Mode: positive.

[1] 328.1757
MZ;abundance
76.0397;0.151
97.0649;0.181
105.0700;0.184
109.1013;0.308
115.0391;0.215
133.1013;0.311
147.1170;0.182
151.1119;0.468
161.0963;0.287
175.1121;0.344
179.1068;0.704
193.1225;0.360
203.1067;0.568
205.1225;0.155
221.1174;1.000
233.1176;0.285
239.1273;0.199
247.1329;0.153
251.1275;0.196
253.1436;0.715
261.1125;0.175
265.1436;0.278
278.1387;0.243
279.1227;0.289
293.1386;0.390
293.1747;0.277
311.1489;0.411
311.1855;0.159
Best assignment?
Fragment formulas: 253.1436 C14H21O4+, 221.1174 C13H17O3+. The ion is C16H26NO6+. Confidence 0.99. RT 7.5 min.

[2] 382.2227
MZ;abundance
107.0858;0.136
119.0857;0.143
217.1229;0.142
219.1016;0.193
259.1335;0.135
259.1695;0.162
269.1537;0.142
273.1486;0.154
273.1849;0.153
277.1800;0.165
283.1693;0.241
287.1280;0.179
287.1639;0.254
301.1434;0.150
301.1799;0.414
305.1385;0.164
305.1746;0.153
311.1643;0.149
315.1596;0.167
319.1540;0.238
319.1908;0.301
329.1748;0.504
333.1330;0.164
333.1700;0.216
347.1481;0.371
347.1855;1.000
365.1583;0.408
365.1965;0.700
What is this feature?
Fragments: 365.1965 C20H29O6+, 347.1855 C20H27O5+, 329.1748 C20H25O4+, 301.1799 C19H25O3+. Ion C20H32NO6+, likely [M+NH4]+ of C20H28O6; structure open. Confidence 0.96. RT 7.5 min.

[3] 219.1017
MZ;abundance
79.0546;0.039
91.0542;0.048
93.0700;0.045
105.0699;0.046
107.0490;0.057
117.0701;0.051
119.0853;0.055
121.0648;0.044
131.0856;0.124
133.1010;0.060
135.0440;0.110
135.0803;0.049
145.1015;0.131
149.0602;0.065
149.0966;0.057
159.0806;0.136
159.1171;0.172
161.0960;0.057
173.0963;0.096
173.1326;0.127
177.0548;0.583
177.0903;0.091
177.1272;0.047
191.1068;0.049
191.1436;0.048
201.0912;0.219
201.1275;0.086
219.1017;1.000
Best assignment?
Assigned ions: 201.0912 C13H13O2+, 177.0548 C10H9O3+, 159.0806 C11H11O+, 131.0856 C10H11+. The ion is C13H15O3+. Confidence 1.00. RT 7.6 min.

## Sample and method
Source given for the study: Ocean Environmental Samples
MS platform: Q Exactive
Method: Q Exactive LC-MS
Study: 220420 PlumesBlooms EnvMetabOrbi
MassIVE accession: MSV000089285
